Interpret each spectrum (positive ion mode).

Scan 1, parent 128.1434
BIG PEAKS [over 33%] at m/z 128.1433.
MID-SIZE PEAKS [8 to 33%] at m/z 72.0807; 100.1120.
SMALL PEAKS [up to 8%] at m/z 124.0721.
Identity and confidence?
C8H18N+; most likely C8H17N as [M+H]+. No structure assigned. Estimated probability 0.91. tR 9.3 min.
Assigned peaks: 72.0807: C4H10N+; 100.1120: C6H14N+; 128.1433: C8H18N+ precursor

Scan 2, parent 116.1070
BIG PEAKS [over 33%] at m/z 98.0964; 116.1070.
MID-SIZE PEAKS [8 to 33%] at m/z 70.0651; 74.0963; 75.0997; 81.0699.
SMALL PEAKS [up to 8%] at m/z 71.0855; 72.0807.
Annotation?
Composition C6H14NO+; not identified further. Class: Organooxygen compounds. Estimated probability 1.00. tR 9.3 min.
Assigned peaks: 70.0651: C4H8N+; 71.0855: C5H11+; 72.0807: C4H10N+; 74.0963: C4H12N+; 81.0699: C6H9+; 98.0964: C6H12N+; 116.1070: C6H14NO+ precursor

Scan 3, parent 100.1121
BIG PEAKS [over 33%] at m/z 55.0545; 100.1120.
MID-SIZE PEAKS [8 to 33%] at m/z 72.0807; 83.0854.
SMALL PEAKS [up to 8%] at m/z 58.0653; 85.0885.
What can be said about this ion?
Composition C6H14N+; not identified further. Class: Organonitrogen compounds. Estimated probability 1.00. tR 9.3 min.
Assigned peaks: 55.0545: C4H7+; 58.0653: C3H8N+; 72.0807: C4H10N+; 83.0854: C6H11+; 100.1120: C6H14N+ precursor

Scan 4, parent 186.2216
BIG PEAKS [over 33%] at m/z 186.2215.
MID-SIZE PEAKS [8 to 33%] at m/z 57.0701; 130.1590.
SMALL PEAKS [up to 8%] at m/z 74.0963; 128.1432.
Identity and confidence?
Composition C12H28N+; not identified further. Class: Organonitrogen compounds. Estimated probability 1.00. tR 9.4 min.
Assigned peaks: 57.0701: C4H9+; 74.0963: C4H12N+; 128.1432: C8H18N+; 130.1590: C8H20N+; 186.2215: C12H28N+ precursor

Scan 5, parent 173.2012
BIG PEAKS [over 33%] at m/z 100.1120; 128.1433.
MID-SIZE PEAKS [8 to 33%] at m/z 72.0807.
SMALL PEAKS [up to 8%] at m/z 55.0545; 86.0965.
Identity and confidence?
C10H25N2+; most likely C10H24N2 as [M+H]+. No structure assigned. Class: Organonitrogen compounds. Estimated probability 0.97. tR 9.4 min.
Ranked candidates for C10H24N2 [M+H]+: 1-N,1-N,3-N-triethylbutane-1,3-diamine, CCNC(C)CCN(CC)CC, p=13%; not listed, p=87%
Assigned peaks: 55.0545: C4H7+; 72.0807: C4H10N+; 86.0965: C5H12N+; 100.1120: C6H14N+; 128.1433: C8H18N+

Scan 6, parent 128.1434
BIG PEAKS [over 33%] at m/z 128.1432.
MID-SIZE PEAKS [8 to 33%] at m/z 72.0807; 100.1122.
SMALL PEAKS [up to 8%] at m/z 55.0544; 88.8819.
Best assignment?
Composition C8H18N+; not identified further. Estimated probability 0.99. tR 9.4 min.
Assigned peaks: 55.0544: C4H7+; 72.0807: C4H10N+; 100.1122: C6H14N+; 128.1432: C8H18N+ precursor

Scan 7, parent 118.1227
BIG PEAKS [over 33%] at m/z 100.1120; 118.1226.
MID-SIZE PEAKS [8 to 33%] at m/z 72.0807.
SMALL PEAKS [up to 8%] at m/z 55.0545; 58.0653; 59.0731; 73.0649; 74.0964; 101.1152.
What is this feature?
C6H16NO+; most likely C6H15NO as [M+H]+. No structure assigned. Estimated probability 0.98. tR 9.4 min.
Ranked candidates for C6H15NO [M+H]+: N,N-Diethylethanolamine, CCN(CC)CCO, p=38%; 3-(ethylamino)butan-2-ol, CCNC(C)C(C)O, p=7%; not listed, p=55%
Assigned peaks: 55.0545: C4H7+; 58.0653: C3H8N+; 72.0807: C4H10N+; 73.0649: C4H9O+; 74.0964: C4H12N+; 100.1120: C6H14N+; 118.1226: C6H16NO+ precursor

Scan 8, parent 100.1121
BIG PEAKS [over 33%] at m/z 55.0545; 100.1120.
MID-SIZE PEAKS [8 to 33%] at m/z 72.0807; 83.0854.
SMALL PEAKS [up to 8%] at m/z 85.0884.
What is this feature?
Composition C6H14N+; not identified further. Class: Organonitrogen compounds. Estimated probability 1.00. tR 9.4 min.
Assigned peaks: 55.0545: C4H7+; 72.0807: C4H10N+; 83.0854: C6H11+; 100.1120: C6H14N+ precursor

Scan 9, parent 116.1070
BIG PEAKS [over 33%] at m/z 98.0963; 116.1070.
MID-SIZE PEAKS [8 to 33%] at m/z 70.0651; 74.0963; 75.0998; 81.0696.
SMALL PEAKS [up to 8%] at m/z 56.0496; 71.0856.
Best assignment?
Composition C6H14NO+; not identified further. Estimated probability 1.00. tR 9.4 min.
Assigned peaks: 56.0496: C3H6N+; 70.0651: C4H8N+; 71.0856: C5H11+; 74.0963: C4H12N+; 81.0696: C6H9+; 98.0963: C6H12N+; 116.1070: C6H14NO+ precursor

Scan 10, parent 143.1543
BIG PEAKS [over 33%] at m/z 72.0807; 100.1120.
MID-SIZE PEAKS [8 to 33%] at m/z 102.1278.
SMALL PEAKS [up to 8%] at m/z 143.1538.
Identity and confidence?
Composition C8H19N2+; not identified further. Estimated probability 1.00. tR 9.4 min.
Assigned peaks: 72.0807: C4H10N+; 100.1120: C6H14N+; 102.1278: C6H16N+; 143.1538: C8H19N2+ precursor

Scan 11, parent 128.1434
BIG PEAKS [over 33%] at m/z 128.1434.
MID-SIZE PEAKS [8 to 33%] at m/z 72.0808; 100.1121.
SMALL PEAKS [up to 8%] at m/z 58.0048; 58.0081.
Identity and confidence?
C8H18N+; most likely C8H17N as [M+H]+. No structure assigned. Estimated probability 0.92. tR 9.5 min.
Assigned peaks: 72.0808: C4H10N+; 100.1121: C6H14N+; 128.1434: C8H18N+ precursor

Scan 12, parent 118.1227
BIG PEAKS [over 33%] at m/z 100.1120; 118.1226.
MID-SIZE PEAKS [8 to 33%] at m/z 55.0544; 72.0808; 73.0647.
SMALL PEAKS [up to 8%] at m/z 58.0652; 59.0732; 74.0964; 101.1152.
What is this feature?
C6H16NO+; most likely C6H15NO as [M+H]+. No structure assigned. Estimated probability 0.99. tR 9.5 min.
Ranked candidates for C6H15NO [M+H]+: N,N-Diethylethanolamine, CCN(CC)CCO, p=38%; 3-(ethylamino)butan-2-ol, CCNC(C)C(C)O, p=7%; not listed, p=55%
Assigned peaks: 55.0544: C4H7+; 58.0652: C3H8N+; 72.0808: C4H10N+; 73.0647: C4H9O+; 74.0964: C4H12N+; 100.1120: C6H14N+; 118.1226: C6H16NO+ precursor

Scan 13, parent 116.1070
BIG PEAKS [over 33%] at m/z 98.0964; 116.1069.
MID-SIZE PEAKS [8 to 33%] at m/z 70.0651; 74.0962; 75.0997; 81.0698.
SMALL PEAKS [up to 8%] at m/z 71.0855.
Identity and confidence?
Composition C6H14NO+; not identified further. Class: Organooxygen compounds. Estimated probability 1.00. tR 9.5 min.
Assigned peaks: 70.0651: C4H8N+; 71.0855: C5H11+; 74.0962: C4H12N+; 81.0698: C6H9+; 98.0964: C6H12N+; 116.1069: C6H14NO+ precursor

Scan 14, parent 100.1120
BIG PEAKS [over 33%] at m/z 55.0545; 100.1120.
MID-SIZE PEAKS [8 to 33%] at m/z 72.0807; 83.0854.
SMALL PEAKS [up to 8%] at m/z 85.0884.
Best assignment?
Composition C6H14N+; not identified further. Class: Organonitrogen compounds. Estimated probability 1.00. tR 9.5 min.
Assigned peaks: 55.0545: C4H7+; 72.0807: C4H10N+; 83.0854: C6H11+; 100.1120: C6H14N+ precursor

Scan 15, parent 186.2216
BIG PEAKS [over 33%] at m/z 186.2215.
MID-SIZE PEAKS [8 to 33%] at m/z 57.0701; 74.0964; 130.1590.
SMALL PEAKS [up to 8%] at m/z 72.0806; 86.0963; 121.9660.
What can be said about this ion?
Composition C12H28N+; not identified further. Class: Organonitrogen compounds. Estimated probability 1.00. tR 9.5 min.
Assigned peaks: 57.0701: C4H9+; 72.0806: C4H10N+; 74.0964: C4H12N+; 86.0963: C5H12N+; 130.1590: C8H20N+; 186.2215: C12H28N+ precursor

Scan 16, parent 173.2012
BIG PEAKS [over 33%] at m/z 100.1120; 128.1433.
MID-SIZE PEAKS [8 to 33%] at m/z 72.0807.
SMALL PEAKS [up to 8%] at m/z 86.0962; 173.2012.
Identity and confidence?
C10H25N2+; most likely C10H24N2 as [M+H]+. No structure assigned. Class: Organonitrogen compounds. Estimated probability 0.96. tR 9.5 min.
Ranked candidates for C10H24N2 [M+H]+: 1-N,1-N,3-N-triethylbutane-1,3-diamine, CCNC(C)CCN(CC)CC, p=13%; not listed, p=87%
Assigned peaks: 72.0807: C4H10N+; 86.0962: C5H12N+; 100.1120: C6H14N+; 128.1433: C8H18N+; 173.2012: C10H25N2+ precursor

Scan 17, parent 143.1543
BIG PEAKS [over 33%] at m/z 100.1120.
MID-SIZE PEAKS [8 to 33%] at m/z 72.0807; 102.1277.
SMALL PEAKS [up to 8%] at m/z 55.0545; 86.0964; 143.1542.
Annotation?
Composition C8H19N2+; not identified further. Estimated probability 1.00. tR 9.5 min.
Assigned peaks: 55.0545: C4H7+; 72.0807: C4H10N+; 86.0964: C5H12N+; 100.1120: C6H14N+; 102.1277: C6H16N+; 143.1542: C8H19N2+ precursor

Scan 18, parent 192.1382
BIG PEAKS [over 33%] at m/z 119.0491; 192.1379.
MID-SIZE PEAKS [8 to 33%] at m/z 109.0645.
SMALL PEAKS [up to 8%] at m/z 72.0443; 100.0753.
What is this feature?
Composition C12H18NO+; not identified further. Class: Benzene and substituted derivatives. Estimated probability 1.00. tR 9.5 min.
Assigned peaks: 72.0443: C3H6NO+; 100.0753: C5H10NO+; 109.0645: C7H9O+; 119.0491: C8H7O+; 192.1379: C12H18NO+ precursor

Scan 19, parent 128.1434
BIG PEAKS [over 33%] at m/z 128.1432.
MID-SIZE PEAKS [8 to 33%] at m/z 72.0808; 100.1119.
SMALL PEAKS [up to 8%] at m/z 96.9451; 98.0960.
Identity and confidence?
Composition C8H18N+; not identified further. Estimated probability 0.99. tR 9.5 min.
Ranked candidates for C8H18N [M]+: 1-ethyl-1-methylpiperidin-1-ium, CC[N+]1(C)CCCCC1, p=11%; not listed, p=89%
Assigned peaks: 72.0808: C4H10N+; 98.0960: C6H12N+; 100.1119: C6H14N+; 128.1432: C8H18N+ precursor

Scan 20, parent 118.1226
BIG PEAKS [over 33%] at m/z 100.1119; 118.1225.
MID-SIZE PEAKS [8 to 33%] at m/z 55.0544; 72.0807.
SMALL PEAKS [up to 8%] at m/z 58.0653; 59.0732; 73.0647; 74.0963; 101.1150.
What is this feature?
C6H16NO+; most likely C6H15NO as [M+H]+. No structure assigned. Estimated probability 0.98. tR 9.5 min.
Ranked candidates for C6H15NO [M+H]+: N,N-Diethylethanolamine, CCN(CC)CCO, p=38%; 3-(ethylamino)butan-2-ol, CCNC(C)C(C)O, p=7%; not listed, p=55%
Assigned peaks: 55.0544: C4H7+; 58.0653: C3H8N+; 72.0807: C4H10N+; 73.0647: C4H9O+; 74.0963: C4H12N+; 100.1119: C6H14N+; 118.1225: C6H16NO+ precursor

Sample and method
Sample origin: Mus musculus
MS platform: Q Exactive
Extract: 70% methanol
Material: blood serum
Project: BAAT knockout mouse metabolome
